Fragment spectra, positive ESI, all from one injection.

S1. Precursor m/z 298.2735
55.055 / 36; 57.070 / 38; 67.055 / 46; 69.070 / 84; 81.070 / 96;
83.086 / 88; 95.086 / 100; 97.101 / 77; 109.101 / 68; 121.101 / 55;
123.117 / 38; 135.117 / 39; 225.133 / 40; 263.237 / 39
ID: Assigned ions: 95.086 C7H11+, 81.070 C6H9+. Ion formula C18H36NO2+; adduct and structure open. (p = 1.00). RT 299 s.

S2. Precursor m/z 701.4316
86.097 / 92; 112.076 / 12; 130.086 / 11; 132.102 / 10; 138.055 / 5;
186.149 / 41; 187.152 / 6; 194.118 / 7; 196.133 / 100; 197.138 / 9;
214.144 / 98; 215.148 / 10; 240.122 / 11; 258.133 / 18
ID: Fragments: 214.144 C11H20NO3+, 196.133 C11H18NO2+, 86.097 C5H12N+. Ion C34H61N4O11+, likely [M+NH4]+ of C34H57N3O11; structure open. (p = 0.95). RT 308 s.
Candidates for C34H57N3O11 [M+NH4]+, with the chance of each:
  CCC(C(=O)O)C1C(=O)OC(C(C)C)C(=O)N(C)C(C(C)C)C(=O)OC(C(C)C)C(=O)N(C)C(C(C)C)C(=O)OC(C(C)C)C(=O)N1C (in silico) 0.06
  CC(C)C1OC(=O)C(C(C)C)N(C)C(=O)C(C(C)C)OC(=O)C(C(C)CC(=O)O)N(C)C(=O)C(C(C)C)OC(=O)C(C(C)C)N(C)C1=O (in silico) 0.04
  CCC(C(=O)O)C1OC(=O)C(C(C)C)N(C)C(=O)C(C(C)C)OC(=O)C(C(C)C)N(C)C(=O)C(C(C)C)OC(=O)C(C(C)C)N(C)C1=O (in silico) 0.03
  other 0.87

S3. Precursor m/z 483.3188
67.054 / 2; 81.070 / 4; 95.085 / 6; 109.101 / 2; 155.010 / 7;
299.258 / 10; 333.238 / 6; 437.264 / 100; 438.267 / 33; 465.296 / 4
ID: Unknown. RT 295 s.

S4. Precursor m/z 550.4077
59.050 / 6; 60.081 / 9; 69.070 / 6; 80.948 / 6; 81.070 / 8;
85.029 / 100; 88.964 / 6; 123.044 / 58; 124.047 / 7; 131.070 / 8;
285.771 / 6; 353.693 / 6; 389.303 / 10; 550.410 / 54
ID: Main product ions: 389.303 C25H41O3+, 123.044 C7H7O2+, 85.029 C4H5O2+, 60.081 C3H10N+. Ion formula C32H56NO6+; adduct and structure open. Class: Fatty Acyls. (p = 0.98). RT 306 s.

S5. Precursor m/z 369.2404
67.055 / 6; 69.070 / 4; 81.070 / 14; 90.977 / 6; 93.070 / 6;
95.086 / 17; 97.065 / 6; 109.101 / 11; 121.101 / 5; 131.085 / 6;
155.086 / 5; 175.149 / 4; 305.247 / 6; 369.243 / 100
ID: Peaks explained: 131.085 C10H11+, 109.101 C8H13+, 95.086 C7H11+, 81.070 C6H9+. Ion formula C24H33O3+; adduct and structure open. (p = 0.99). RT 306 s.

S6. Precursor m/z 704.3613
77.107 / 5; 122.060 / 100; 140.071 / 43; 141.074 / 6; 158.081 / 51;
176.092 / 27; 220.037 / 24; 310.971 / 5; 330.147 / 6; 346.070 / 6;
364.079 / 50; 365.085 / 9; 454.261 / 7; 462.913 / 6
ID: No confident match or formula. RT 293 s.

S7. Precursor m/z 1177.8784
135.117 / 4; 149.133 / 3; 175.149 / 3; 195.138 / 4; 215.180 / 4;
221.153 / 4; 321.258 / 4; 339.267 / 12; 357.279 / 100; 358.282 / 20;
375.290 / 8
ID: No annotation. RT 297 s.

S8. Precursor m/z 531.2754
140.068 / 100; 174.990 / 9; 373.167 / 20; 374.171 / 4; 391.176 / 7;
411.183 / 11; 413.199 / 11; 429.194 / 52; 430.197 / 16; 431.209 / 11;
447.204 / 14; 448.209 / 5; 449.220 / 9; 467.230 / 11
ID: Not annotated. RT 297 s.

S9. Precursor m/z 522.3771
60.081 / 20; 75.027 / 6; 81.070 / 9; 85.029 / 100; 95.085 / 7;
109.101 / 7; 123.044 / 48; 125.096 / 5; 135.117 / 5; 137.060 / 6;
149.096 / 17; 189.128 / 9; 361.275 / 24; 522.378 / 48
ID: Assigned ions: 361.275 C23H37O3+, 123.044 C7H7O2+, 85.029 C4H5O2+, 60.081 C3H10N+. Ion C30H52NO6+, likely [M+H]+ of C30H51NO6; structure open. Class: Fatty Acyls. (p = 0.93). RT 296 s.
Candidates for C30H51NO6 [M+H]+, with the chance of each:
  C[N+](C)(C)CC(CC(=O)[O-])OC(=O)CCCCCCCCCCCCCCCCc1cc(O)cc(O)c1 (in silico) 0.18
  CC(CCCCCCCCCCCCCCc1cc(O)cc(O)c1)C(=O)OC(CC(=O)[O-])C[N+](C)(C)C (in silico) 0.03
  other 0.79

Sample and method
Source: Mus musculus
MS platform: Q Exactive
Preparation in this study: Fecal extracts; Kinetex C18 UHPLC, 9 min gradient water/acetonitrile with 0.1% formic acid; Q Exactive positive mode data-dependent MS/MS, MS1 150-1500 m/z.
Material: feces
Strain: C57BL/6N
Method: C18 UHPLC, Q Exactive, positive mode
Study: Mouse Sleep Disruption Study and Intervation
Keywords: Sleep Disruption
